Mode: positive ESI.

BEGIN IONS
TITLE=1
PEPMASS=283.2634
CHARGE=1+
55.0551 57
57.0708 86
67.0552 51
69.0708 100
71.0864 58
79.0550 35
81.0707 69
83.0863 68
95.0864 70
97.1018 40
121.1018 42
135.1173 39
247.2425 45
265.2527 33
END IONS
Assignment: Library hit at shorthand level: FA 18:1 | C18H34O2 | [M+H]+. Class: fatty acid. It comes off at 2.0 min.
Assigned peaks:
  m/z 55.0551 C4H7+
  m/z 57.0708 C4H9+
  m/z 67.0552 C5H7+
  m/z 69.0708 C5H9+
  m/z 71.0864 C5H11+
  m/z 79.0550 C6H7+
  m/z 81.0707 C6H9+
  m/z 83.0863 C6H11+
  m/z 95.0864 C7H11+ loss of C11H24O2
  m/z 97.1018 C7H13+ loss of C11H22O2
  m/z 121.1018 C9H13+ loss of C9H22O2
  m/z 135.1173 C10H15+ loss of C8H20O2

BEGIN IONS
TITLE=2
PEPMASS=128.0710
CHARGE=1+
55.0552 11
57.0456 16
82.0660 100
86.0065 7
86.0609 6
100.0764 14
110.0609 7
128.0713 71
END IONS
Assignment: The ion is C6H10NO2+. Confidence 1.00. It comes off at 2.0 min.
Assigned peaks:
  m/z 55.0552 C4H7+ loss of C2H3NO2
  m/z 82.0660 C5H8N+ loss of CH2O2
  m/z 86.0609 C4H8NO+ loss of C2H2O
  m/z 100.0764 C5H10NO+ loss of CO
  m/z 110.0609 C6H8NO+ loss of H2O
  m/z 128.0713 precursor

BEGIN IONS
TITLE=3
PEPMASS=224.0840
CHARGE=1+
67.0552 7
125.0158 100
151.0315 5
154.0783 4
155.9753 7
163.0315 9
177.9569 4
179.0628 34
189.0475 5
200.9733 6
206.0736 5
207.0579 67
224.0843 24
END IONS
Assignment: The ion is C12H15ClNO+. Class: Benzene and substituted derivatives. Confidence 1.00. It comes off at 2.0 min.
Assigned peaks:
  m/z 67.0552 C5H7+ loss of C7H8ClNO
  m/z 125.0158 C7H6Cl+ loss of C5H9NO
  m/z 151.0315 C9H8Cl+ loss of C3H7NO
  m/z 163.0315 C10H8Cl+ loss of C2H7NO
  m/z 179.0628 C11H12Cl+ loss of CH3NO
  m/z 189.0475 C12H10Cl+ loss of H2O + NH3
  m/z 206.0736 C12H13ClN+ loss of H2O
  m/z 207.0579 C12H12ClO+ loss of NH3
  m/z 224.0843 precursor

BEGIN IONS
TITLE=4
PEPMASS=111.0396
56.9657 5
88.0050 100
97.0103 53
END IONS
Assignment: No annotation. It comes off at 2.0 min.

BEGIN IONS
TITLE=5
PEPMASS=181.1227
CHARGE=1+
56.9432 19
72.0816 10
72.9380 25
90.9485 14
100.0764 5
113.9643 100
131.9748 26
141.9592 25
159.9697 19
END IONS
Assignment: Unassigned. It comes off at 2.0 min.

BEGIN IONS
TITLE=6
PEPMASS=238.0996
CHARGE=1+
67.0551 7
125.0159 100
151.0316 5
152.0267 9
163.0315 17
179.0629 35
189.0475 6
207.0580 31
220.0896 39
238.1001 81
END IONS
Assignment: C13H16ClNO, seen as [M+H]+. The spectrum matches Ketamine, CNC1(c2ccccc2Cl)CCCCC1=O (MSI level 2). Compound class: Benzenoids / Benzene and substituted derivatives. It comes off at 2.1 min.
Assigned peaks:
  m/z 67.0551 C5H7+ loss of C8H10ClNO
  m/z 125.0159 C7H6Cl+ chlorobenzyl
  m/z 151.0316 C9H8Cl+ loss of C4H9NO
  m/z 152.0267 C8H7ClN+ loss of C5H10O
  m/z 163.0315 C10H8Cl+ loss of C3H9NO
  m/z 179.0629 C11H12Cl+ loss of C2H5NO
  m/z 189.0475 C12H10Cl+ loss of CH7NO
  m/z 207.0580 C12H12ClO+ loss of CH5N
  m/z 220.0896 C13H15ClN+ loss of H2O
  m/z 238.1001 precursor

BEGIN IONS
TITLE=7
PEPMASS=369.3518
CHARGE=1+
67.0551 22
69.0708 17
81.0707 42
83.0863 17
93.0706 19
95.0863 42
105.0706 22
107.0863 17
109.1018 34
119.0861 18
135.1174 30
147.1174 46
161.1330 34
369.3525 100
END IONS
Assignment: The ion is C27H45+. Class: Steroids and steroid derivatives. Confidence 1.00. It comes off at 2.1 min.
Assigned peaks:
  m/z 67.0551 C5H7+
  m/z 69.0708 C5H9+
  m/z 81.0707 C6H9+
  m/z 83.0863 C6H11+
  m/z 93.0706 C7H9+
  m/z 95.0863 C7H11+
  m/z 105.0706 C8H9+
  m/z 107.0863 C8H11+
  m/z 109.1018 C8H13+
  m/z 119.0861 C9H11+
  m/z 135.1174 C10H15+
  m/z 147.1174 C11H15+
  m/z 161.1330 C12H17+
  m/z 369.3525 precursor

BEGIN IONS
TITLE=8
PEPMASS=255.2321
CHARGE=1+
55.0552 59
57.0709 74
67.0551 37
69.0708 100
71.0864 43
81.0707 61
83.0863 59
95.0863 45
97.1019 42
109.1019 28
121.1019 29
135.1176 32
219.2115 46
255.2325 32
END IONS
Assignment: The ion is C16H31O2+. Class: Fatty Acyls. Confidence 1.00. It comes off at 2.1 min.
Assigned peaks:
  m/z 55.0552 C4H7+
  m/z 57.0709 C4H9+ loss of C12H22O2
  m/z 67.0551 C5H7+ loss of C11H24O2
  m/z 69.0708 C5H9+ loss of C11H22O2
  m/z 71.0864 C5H11+ loss of C11H20O2
  m/z 81.0707 C6H9+ loss of C10H22O2
  m/z 83.0863 C6H11+ loss of C10H20O2
  m/z 95.0863 C7H11+ loss of C9H20O2
  m/z 97.1019 C7H13+ loss of C9H18O2
  m/z 109.1019 C8H13+ loss of C8H18O2
  m/z 121.1019 C9H13+ loss of C7H18O2
  m/z 135.1176 C10H15+ loss of C6H16O2
  m/z 219.2115 C16H27+ loss of 2 H2O
  m/z 255.2325 precursor

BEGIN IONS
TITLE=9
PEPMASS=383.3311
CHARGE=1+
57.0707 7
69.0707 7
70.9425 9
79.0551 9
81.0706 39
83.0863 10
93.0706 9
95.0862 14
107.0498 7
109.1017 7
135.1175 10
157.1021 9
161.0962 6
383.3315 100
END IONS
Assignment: The ion is C27H43O+. Class: Steroids and steroid derivatives. Confidence 0.99. It comes off at 2.2 min.
Possible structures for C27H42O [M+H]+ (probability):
  3,5-cholestadien-7-one, CC(C)CCCC(C)C1CCC2C3C(=O)C=C4C=CCCC4(C)C3CCC12C (0.25)
  CC(C)CCCC(C)C1CCC2C3=CC=C4CC(=O)CCC4(C)C3CCC21C (0.15)
  CC(C)CCCC(C)C1CCC2C3=CC(=O)C45CC4CCC5(C)C3CCC21C (0.11)
  CC(C)CCCC(C)C1CCC2C3CC(=O)C4=CC=CCC4(C)C3CCC12C (0.06)
  other (0.43)
Assigned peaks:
  m/z 57.0707 C4H9+
  m/z 69.0707 C5H9+
  m/z 79.0551 C6H7+
  m/z 81.0706 C6H9+
  m/z 83.0863 C6H11+
  m/z 93.0706 C7H9+
  m/z 95.0862 C7H11+
  m/z 107.0498 C7H7O+
  m/z 109.1017 C8H13+
  m/z 135.1175 C10H15+
  m/z 157.1021 C12H13+
  m/z 161.0962 C11H13O+
  m/z 383.3315 precursor

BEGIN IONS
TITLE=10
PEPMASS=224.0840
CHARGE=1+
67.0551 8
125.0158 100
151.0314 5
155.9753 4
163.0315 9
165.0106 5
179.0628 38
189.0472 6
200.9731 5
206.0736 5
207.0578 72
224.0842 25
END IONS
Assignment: [M+H]+ of C12H14ClNO. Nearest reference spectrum Norketamine, c1ccc(C2(N)CCCCC2=O)c(Cl)c1; the fit is partial, so an isomer is as likely. Compound class: Benzene and substituted derivatives. It comes off at 2.2 min.
Assigned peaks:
  m/z 67.0551 C5H7+ loss of C7H8ClNO
  m/z 125.0158 C7H6Cl+ loss of C5H9NO
  m/z 151.0314 C9H8Cl+ loss of C3H7NO
  m/z 163.0315 C10H8Cl+ loss of C2H7NO
  m/z 165.0106 C9H6ClO+ loss of C3H9N
  m/z 179.0628 C11H12Cl+ loss of CH3NO
  m/z 189.0472 C12H10Cl+ loss of H2O + NH3
  m/z 206.0736 C12H13ClN+ loss of H2O
  m/z 207.0578 C12H12ClO+ loss of NH3
  m/z 224.0842 precursor

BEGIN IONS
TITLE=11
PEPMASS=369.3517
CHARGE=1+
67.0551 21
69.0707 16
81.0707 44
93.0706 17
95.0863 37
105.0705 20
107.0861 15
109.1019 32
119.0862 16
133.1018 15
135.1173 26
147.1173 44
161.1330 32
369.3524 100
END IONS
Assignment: The ion is C27H45+. Class: Steroids and steroid derivatives. Confidence 1.00. It comes off at 2.3 min.
Assigned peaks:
  m/z 67.0551 C5H7+
  m/z 69.0707 C5H9+
  m/z 81.0707 C6H9+
  m/z 93.0706 C7H9+
  m/z 95.0863 C7H11+
  m/z 105.0705 C8H9+
  m/z 107.0861 C8H11+
  m/z 109.1019 C8H13+
  m/z 119.0862 C9H11+
  m/z 133.1018 C10H13+
  m/z 135.1173 C10H15+
  m/z 147.1173 C11H15+
  m/z 161.1330 C12H17+
  m/z 369.3524 precursor

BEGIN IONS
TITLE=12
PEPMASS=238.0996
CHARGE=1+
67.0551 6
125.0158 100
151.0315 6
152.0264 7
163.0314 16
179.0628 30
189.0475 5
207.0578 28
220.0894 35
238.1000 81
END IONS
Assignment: [M+H]+, C13H16ClNO, CNC1(c2ccccc2Cl)CCCCC1=O, Ketamine [level 2]. Class: Benzenoids / Benzene and substituted derivatives. It comes off at 2.3 min.
Assigned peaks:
  m/z 67.0551 C5H7+ loss of C8H10ClNO
  m/z 125.0158 C7H6Cl+ chlorobenzyl
  m/z 151.0315 C9H8Cl+ loss of C4H9NO
  m/z 152.0264 C8H7ClN+ loss of C5H10O
  m/z 163.0314 C10H8Cl+ loss of C3H9NO
  m/z 179.0628 C11H12Cl+ loss of C2H5NO
  m/z 189.0475 C12H10Cl+ loss of CH7NO
  m/z 207.0578 C12H12ClO+ loss of CH5N
  m/z 220.0894 C13H15ClN+ loss of H2O
  m/z 238.1000 precursor

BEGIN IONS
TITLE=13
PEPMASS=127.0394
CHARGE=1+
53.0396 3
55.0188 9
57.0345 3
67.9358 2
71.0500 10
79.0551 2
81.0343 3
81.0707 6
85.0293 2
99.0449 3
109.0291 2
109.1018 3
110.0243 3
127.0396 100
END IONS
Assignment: The ion is C6H7O3+. Confidence 1.00. It comes off at 2.4 min.
Assigned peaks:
  m/z 53.0396 C4H5+ loss of C2H2O3
  m/z 55.0188 C3H3O+ loss of C3H4O2
  m/z 57.0345 C3H5O+ loss of C3H2O2
  m/z 71.0500 C4H7O+ loss of C2O2
  m/z 81.0343 C5H5O+ loss of CH2O2
  m/z 85.0293 C4H5O2+ loss of C2H2O
  m/z 99.0449 C5H7O2+ loss of CO
  m/z 109.0291 C6H5O2+ loss of H2O
  m/z 127.0396 precursor

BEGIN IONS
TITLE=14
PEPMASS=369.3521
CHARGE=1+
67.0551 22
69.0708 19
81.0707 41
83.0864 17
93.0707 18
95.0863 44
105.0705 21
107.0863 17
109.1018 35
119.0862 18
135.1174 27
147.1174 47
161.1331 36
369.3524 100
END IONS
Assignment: The ion is C27H45+. Class: Steroids and steroid derivatives. Confidence 1.00. It comes off at 2.4 min.
Assigned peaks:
  m/z 67.0551 C5H7+
  m/z 69.0708 C5H9+
  m/z 81.0707 C6H9+
  m/z 83.0864 C6H11+
  m/z 93.0707 C7H9+
  m/z 95.0863 C7H11+
  m/z 105.0705 C8H9+
  m/z 107.0863 C8H11+
  m/z 109.1018 C8H13+
  m/z 119.0862 C9H11+
  m/z 135.1174 C10H15+
  m/z 147.1174 C11H15+
  m/z 161.1331 C12H17+
  m/z 369.3524 precursor

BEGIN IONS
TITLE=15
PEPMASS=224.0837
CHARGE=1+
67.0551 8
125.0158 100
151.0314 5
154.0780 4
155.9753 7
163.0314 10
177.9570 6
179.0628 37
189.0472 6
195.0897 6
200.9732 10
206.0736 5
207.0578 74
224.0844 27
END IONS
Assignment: The ion is C12H15ClNO+. Class: Benzene and substituted derivatives. Confidence 1.00. It comes off at 2.5 min.
Assigned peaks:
  m/z 67.0551 C5H7+ loss of C7H8ClNO
  m/z 125.0158 C7H6Cl+ loss of C5H9NO
  m/z 151.0314 C9H8Cl+ loss of C3H7NO
  m/z 163.0314 C10H8Cl+ loss of C2H7NO
  m/z 179.0628 C11H12Cl+ loss of CH3NO
  m/z 189.0472 C12H10Cl+ loss of H2O + NH3
  m/z 206.0736 C12H13ClN+ loss of H2O
  m/z 207.0578 C12H12ClO+ loss of NH3
  m/z 224.0844 precursor

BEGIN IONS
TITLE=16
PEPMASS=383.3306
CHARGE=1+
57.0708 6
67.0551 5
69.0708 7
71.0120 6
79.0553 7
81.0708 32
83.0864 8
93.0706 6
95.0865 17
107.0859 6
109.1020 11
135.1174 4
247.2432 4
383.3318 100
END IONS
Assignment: The ion is C27H43O+. Class: Steroids and steroid derivatives. Confidence 1.00. It comes off at 2.5 min.
Possible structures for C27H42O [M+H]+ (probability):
  CC(C)CCCC(C)C1CCC2C3CCC4=CC(=O)C=CC4(C)C3CCC12C (0.15)
  3,5-cholestadien-7-one, CC(C)CCCC(C)C1CCC2C3C(=O)C=C4C=CCCC4(C)C3CCC12C (0.11)
  other (0.74)
Assigned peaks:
  m/z 57.0708 C4H9+
  m/z 67.0551 C5H7+
  m/z 69.0708 C5H9+
  m/z 79.0553 C6H7+
  m/z 81.0708 C6H9+
  m/z 83.0864 C6H11+
  m/z 93.0706 C7H9+
  m/z 95.0865 C7H11+
  m/z 107.0859 C8H11+
  m/z 109.1020 C8H13+
  m/z 135.1174 C10H15+
  m/z 247.2432 C18H31+ loss of C9H12O
  m/z 383.3318 precursor

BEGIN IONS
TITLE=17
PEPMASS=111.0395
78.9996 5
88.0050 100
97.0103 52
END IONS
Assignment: Unknown. It comes off at 2.5 min.

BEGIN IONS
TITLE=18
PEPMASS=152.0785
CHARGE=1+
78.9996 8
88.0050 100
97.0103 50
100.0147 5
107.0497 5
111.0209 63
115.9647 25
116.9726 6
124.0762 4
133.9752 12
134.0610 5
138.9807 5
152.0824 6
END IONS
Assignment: Unassigned. It comes off at 2.6 min.

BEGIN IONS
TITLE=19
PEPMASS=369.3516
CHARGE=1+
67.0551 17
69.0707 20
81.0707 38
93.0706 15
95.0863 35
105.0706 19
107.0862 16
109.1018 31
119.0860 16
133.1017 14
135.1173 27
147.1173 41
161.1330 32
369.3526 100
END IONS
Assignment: The ion is C27H45+. Class: Steroids and steroid derivatives. Confidence 1.00. It comes off at 2.6 min.
Assigned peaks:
  m/z 67.0551 C5H7+
  m/z 69.0707 C5H9+
  m/z 81.0707 C6H9+
  m/z 93.0706 C7H9+
  m/z 95.0863 C7H11+
  m/z 105.0706 C8H9+
  m/z 107.0862 C8H11+
  m/z 109.1018 C8H13+
  m/z 119.0860 C9H11+
  m/z 133.1017 C10H13+
  m/z 135.1173 C10H15+
  m/z 147.1173 C11H15+
  m/z 161.1330 C12H17+
  m/z 369.3526 precursor

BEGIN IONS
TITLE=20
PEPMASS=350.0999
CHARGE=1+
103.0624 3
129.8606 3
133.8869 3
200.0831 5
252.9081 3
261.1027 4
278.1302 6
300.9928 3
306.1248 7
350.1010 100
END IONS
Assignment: No confident match or formula. It comes off at 2.6 min.

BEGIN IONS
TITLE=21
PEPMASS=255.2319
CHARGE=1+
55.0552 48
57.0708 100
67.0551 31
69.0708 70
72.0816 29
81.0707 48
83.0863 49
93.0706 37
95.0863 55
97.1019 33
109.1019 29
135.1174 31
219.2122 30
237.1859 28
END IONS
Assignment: The ion is C16H31O2+. Class: Fatty Acyls. Confidence 1.00. It comes off at 2.7 min.
Assigned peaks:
  m/z 55.0552 C4H7+
  m/z 57.0708 C4H9+ loss of C12H22O2
  m/z 67.0551 C5H7+ loss of C11H24O2
  m/z 69.0708 C5H9+ loss of C11H22O2
  m/z 81.0707 C6H9+ loss of C10H22O2
  m/z 83.0863 C6H11+ loss of C10H20O2
  m/z 93.0706 C7H9+ loss of C9H22O2
  m/z 95.0863 C7H11+ loss of C9H20O2
  m/z 97.1019 C7H13+ loss of C9H18O2
  m/z 109.1019 C8H13+ loss of C8H18O2
  m/z 135.1174 C10H15+ loss of C6H16O2
  m/z 219.2122 C16H27+ loss of 2 H2O

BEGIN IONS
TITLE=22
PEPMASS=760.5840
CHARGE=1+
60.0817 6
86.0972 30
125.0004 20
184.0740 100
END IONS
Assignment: PC 34:1, C42H82NO8P, [M+H]+; phosphatidylcholine by its class-specific fragments. Sum composition; the individual chains are not resolved. It comes off at 2.7 min.
Assigned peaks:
  m/z 60.0817 C3H10N+
  m/z 86.0972 C5H12N+
  m/z 125.0004 C2H6O4P+
  m/z 184.0740 C5H15NO4P+

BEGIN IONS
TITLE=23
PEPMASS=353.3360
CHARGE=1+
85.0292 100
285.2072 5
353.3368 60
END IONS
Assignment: Unassigned. It comes off at 2.8 min.

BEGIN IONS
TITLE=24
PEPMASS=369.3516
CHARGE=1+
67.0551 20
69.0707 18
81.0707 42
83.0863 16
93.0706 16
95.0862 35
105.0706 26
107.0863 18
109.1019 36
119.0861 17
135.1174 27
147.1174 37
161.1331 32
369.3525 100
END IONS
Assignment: The ion is C27H45+. Class: Steroids and steroid derivatives. Confidence 1.00. It comes off at 2.8 min.
Assigned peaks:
  m/z 67.0551 C5H7+
  m/z 69.0707 C5H9+
  m/z 81.0707 C6H9+
  m/z 83.0863 C6H11+
  m/z 93.0706 C7H9+
  m/z 95.0862 C7H11+
  m/z 105.0706 C8H9+
  m/z 107.0863 C8H11+
  m/z 109.1019 C8H13+
  m/z 119.0861 C9H11+
  m/z 135.1174 C10H15+
  m/z 147.1174 C11H15+
  m/z 161.1331 C12H17+
  m/z 369.3525 precursor

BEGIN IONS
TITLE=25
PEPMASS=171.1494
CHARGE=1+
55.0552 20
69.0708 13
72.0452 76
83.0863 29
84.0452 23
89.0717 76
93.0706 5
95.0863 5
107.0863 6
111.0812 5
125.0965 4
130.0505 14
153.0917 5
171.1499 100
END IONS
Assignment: Likely formula C9H18N2O ([M+H]+, ion C9H19N2O+). Confidence 0.92. It comes off at 2.8 min.
Assigned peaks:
  m/z 55.0552 C4H7+ loss of C5H12N2O
  m/z 69.0708 C5H9+ loss of C4H10N2O
  m/z 72.0452 C3H6NO+ loss of C6H13N
  m/z 83.0863 C6H11+ loss of C3H8N2O
  m/z 84.0452 C4H6NO+ loss of C5H13N
  m/z 89.0717 C3H9N2O+ loss of C6H10
  m/z 93.0706 C7H9+ loss of C2H10N2O
  m/z 95.0863 C7H11+ loss of C2H8N2O
  m/z 107.0863 C8H11+ loss of CH8N2O
  m/z 111.0812 C7H11O+ loss of C2H8N2
  m/z 125.0965 C8H13O+ loss of CH6N2
  m/z 171.1499 precursor

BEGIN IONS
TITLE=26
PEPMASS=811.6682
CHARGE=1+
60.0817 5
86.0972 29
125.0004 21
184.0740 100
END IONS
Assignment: [M+H]+ of SM 42:3;O2, C47H91N2O6P (rule-based lipid annotation). It comes off at 2.9 min.
Assigned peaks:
  m/z 60.0817 C3H10N+
  m/z 86.0972 C5H12N+
  m/z 125.0004 C2H6O4P+
  m/z 184.0740 C5H15NO4P+

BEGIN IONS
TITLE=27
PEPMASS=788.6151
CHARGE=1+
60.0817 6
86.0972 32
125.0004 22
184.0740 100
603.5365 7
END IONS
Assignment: [M+H]+ of PC 36:1, C44H86NO8P (rule-based lipid annotation). It comes off at 2.9 min.
Assigned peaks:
  m/z 60.0817 C3H10N+
  m/z 86.0972 C5H12N+
  m/z 125.0004 C2H6O4P+
  m/z 184.0740 C5H15NO4P+
  m/z 603.5365 C39H71O4+ loss of C5H16NO4P

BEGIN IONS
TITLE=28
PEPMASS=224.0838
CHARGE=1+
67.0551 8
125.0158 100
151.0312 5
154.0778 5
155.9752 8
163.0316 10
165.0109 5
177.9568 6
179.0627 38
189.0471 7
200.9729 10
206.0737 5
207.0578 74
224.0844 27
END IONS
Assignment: The ion is C12H15ClNO+. Class: Benzene and substituted derivatives. Confidence 1.00. It comes off at 2.9 min.
Assigned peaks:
  m/z 67.0551 C5H7+ loss of C7H8ClNO
  m/z 125.0158 C7H6Cl+ loss of C5H9NO
  m/z 151.0312 C9H8Cl+ loss of C3H7NO
  m/z 163.0316 C10H8Cl+ loss of C2H7NO
  m/z 165.0109 C9H6ClO+ loss of C3H9N
  m/z 179.0627 C11H12Cl+ loss of CH3NO
  m/z 189.0471 C12H10Cl+ loss of H2O + NH3
  m/z 206.0737 C12H13ClN+ loss of H2O
  m/z 207.0578 C12H12ClO+ loss of NH3
  m/z 224.0844 precursor

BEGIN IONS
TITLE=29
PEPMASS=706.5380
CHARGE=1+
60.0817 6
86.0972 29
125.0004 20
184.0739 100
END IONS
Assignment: phosphatidylcholine; PC 30:0; C38H76NO8P; [M+H]+. It comes off at 2.9 min.
Assigned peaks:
  m/z 60.0817 C3H10N+
  m/z 86.0972 C5H12N+
  m/z 125.0004 C2H6O4P+
  m/z 184.0739 C5H15NO4P+

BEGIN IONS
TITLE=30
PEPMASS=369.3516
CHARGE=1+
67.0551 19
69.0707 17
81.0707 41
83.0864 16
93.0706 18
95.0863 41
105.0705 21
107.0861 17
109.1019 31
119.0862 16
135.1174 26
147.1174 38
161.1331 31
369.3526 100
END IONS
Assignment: The ion is C27H45+. Class: Steroids and steroid derivatives. Confidence 1.00. It comes off at 3.0 min.
Assigned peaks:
  m/z 67.0551 C5H7+
  m/z 69.0707 C5H9+
  m/z 81.0707 C6H9+
  m/z 83.0864 C6H11+
  m/z 93.0706 C7H9+
  m/z 95.0863 C7H11+
  m/z 105.0705 C8H9+
  m/z 107.0861 C8H11+
  m/z 109.1019 C8H13+
  m/z 119.0862 C9H11+
  m/z 135.1174 C10H15+
  m/z 147.1174 C11H15+
  m/z 161.1331 C12H17+
  m/z 369.3526 precursor

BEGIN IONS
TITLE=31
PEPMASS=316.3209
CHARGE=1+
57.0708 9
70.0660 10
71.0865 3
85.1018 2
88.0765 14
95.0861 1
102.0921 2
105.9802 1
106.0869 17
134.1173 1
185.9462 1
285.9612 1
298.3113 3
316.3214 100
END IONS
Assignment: The ion is C19H42NO2+. Confidence 1.00. It comes off at 3.0 min.
Assigned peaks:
  m/z 57.0708 C4H9+
  m/z 71.0865 C5H11+
  m/z 85.1018 C6H13+
  m/z 95.0861 C7H11+
  m/z 298.3113 C19H40NO+ loss of H2O
  m/z 316.3214 precursor

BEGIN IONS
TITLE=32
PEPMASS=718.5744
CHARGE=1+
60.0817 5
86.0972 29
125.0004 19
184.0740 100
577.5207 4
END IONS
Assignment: Level 3: PC O-32:1 | C40H80NO7P | [M+H]+. It comes off at 3.0 min.
Assigned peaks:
  m/z 60.0817 C3H10N+
  m/z 86.0972 C5H12N+
  m/z 125.0004 C2H6O4P+
  m/z 184.0740 C5H15NO4P+
  m/z 577.5207 C37H69O4+ loss of C3H12NO3P

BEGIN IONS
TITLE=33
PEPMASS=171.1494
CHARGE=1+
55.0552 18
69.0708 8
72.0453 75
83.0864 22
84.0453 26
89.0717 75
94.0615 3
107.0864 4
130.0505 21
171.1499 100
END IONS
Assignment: Likely formula C9H18N2O ([M+H]+, ion C9H19N2O+). Confidence 0.92. It comes off at 3.0 min.
Assigned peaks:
  m/z 55.0552 C4H7+ loss of C5H12N2O
  m/z 69.0708 C5H9+ loss of C4H10N2O
  m/z 72.0453 C3H6NO+ loss of C6H13N
  m/z 83.0864 C6H11+ loss of C3H8N2O
  m/z 84.0453 C4H6NO+ loss of C5H13N
  m/z 89.0717 C3H9N2O+ loss of C6H10
  m/z 107.0864 C8H11+ loss of CH8N2O
  m/z 171.1499 precursor

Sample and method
Instrument: Q Exactive Plus
Sample: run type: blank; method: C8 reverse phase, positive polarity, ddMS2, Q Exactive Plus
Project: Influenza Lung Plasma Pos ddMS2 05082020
